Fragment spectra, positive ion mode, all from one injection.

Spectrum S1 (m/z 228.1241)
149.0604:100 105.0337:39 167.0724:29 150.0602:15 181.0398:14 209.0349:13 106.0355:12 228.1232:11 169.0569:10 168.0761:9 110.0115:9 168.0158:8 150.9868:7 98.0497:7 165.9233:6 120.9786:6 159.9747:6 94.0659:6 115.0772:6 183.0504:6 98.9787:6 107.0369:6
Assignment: The ion is C11H18NO4+. (p = 0.94). tR 54 s.
Structure candidates for C11H14O4 [M+NH4]+, most likely first: 2-(2-Hydroxyethoxy)ethyl benzoate, O=C(OCCOCCO)c1ccccc1, p=0.19; other, p=0.81
Fragment ions: 94.0659 C6H8N+; 105.0337 C7H5O+; 149.0604 C9H9O2+ (loss of C2H9NO2); 228.1232 precursor

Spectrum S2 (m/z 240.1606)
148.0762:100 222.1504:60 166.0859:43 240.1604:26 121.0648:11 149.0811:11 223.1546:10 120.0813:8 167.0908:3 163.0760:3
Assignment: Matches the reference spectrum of Salbutamol. Formula C13H21NO3, ion [M+H]+, structure CC(C)(C)NCC(O)c1ccc(O)c(CO)c1. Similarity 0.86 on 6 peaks. tR 147 s.
Fragment ions: 121.0648 C8H9O+; 222.1504 C13H20NO2+ (loss of H2O); 240.1604 precursor

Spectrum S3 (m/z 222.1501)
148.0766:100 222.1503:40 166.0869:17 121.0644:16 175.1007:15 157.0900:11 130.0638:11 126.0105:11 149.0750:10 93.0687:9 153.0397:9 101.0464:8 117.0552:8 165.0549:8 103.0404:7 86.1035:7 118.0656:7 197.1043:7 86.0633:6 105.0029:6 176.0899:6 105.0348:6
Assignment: The ion is C13H20NO2+. (p = 1.00). tR 151 s.
Fragment ions: 105.0348 C7H5O+; 118.0656 C8H8N+; 121.0644 C8H9O+; 148.0766 C9H10NO+ (loss of C4H10O); 157.0900 C11H11N+•; 166.0869 C9H12NO2+ (loss of C4H8); 175.1007 C11H13NO+•; 222.1503 precursor

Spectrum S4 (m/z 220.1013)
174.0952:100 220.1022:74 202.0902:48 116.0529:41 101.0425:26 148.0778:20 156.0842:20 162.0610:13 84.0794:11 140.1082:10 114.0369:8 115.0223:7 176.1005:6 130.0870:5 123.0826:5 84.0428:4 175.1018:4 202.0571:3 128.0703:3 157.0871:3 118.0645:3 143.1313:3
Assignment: Likely formula C9H17NO3S ([M+H]+, ion C9H18NO3S+). (p = 0.95). tR 152 s.
Structure candidates for C9H17NO3S [M+H]+, most likely first: CC(=O)CC(C)NC(CCS)C(=O)O, p=0.27; other, p=0.73
Fragment ions: 101.0425 C5H9S+; 114.0369 C5H8NS+; 115.0223 C5H7OS+; 116.0529 C5H10NS+; 130.0870 C6H12NO2+ (loss of C3H6OS); 140.1082 C8H14NO+ (loss of CH4O2S); 156.0842 C8H14NS+ (loss of CH2O2 + H2O); 174.0952 C8H16NOS+ (loss of CH2O2); 202.0902 C9H16NO2S+ (loss of H2O); 220.1022 precursor

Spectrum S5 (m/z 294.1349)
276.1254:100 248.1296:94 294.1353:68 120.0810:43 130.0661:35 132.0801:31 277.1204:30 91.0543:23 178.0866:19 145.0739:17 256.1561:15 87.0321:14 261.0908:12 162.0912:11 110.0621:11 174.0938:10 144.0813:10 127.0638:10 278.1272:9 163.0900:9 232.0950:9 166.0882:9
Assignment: The ion is C15H20NO5+. (p = 0.99). tR 154 s.
Fragment ions: 91.0543 C7H7+; 120.0810 C8H10N+; 130.0661 C9H8N+; 144.0813 C10H10N+; 162.0912 C10H12NO+; 178.0866 C10H12NO2+; 248.1296 C14H18NO3+ (loss of CH2O2); 276.1254 C15H18NO4+ (loss of H2O); 294.1353 precursor

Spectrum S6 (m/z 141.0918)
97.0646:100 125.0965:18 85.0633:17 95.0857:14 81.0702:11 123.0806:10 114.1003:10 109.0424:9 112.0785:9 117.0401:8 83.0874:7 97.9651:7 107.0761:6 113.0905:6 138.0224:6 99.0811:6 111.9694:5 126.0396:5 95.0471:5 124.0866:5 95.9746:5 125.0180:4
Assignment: The ion is C8H13O2+. (p = 0.99). tR 158 s.
Fragment ions: 81.0702 C6H9+ (loss of C2H4O2); 95.0857 C7H11+ (loss of CH2O2); 97.0646 C6H9O+ (loss of C2H4O); 99.0811 C6H11O+ (loss of C2H2O); 123.0806 C8H11O+ (loss of H2O)

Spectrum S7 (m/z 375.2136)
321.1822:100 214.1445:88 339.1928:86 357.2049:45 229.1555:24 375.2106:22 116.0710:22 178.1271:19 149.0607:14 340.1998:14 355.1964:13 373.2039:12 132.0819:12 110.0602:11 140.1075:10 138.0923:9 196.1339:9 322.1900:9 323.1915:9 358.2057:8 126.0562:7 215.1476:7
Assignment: The ion is C17H31N2O7+. May be an in-source fragment. (p = 0.96). tR 159 s.
Fragment ions: 110.0602 C6H8NO+; 116.0710 C5H10NO2+; 126.0562 C6H8NO2+; 132.0819 C9H10N+; 138.0923 C8H12NO+; 140.1075 C8H14NO+; 149.0607 C9H9O2+; 196.1339 C11H18NO2+; 214.1445 C11H20NO3+; 229.1555 C11H21N2O3+; 321.1822 C17H25N2O4+ (loss of 3 H2O); 339.1928 C17H27N2O5+ (loss of 2 H2O); 340.1998 C17H28N2O5+•; 357.2049 C17H29N2O6+ (loss of H2O)

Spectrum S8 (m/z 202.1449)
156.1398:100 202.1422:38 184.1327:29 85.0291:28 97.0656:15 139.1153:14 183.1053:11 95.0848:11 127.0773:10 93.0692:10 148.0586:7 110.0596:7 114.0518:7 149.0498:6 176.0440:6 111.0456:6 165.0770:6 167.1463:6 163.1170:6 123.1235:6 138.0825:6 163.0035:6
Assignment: The ion is C10H20NO3+. (p = 0.95). tR 164 s.
Fragment ions: 85.0291 C4H5O2+; 97.0656 C6H9O+; 110.0596 C6H8NO+ (loss of C4H12O2); 156.1398 C9H18NO+ (loss of CH2O2); 202.1422 precursor

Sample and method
Organism or sample type: Homo sapiens
Mass spectrometer: maXis
Preparation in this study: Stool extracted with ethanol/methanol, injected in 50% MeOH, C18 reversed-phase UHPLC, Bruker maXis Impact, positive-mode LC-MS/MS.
Sample metadata: extract: ethanol extraction; material: stool; recent antibiotic use: <1 week; clinical group: rotavirus vaccine non-responder
Project: CMI - UVA Fecal Metabolomics 10.11.2018
MassIVE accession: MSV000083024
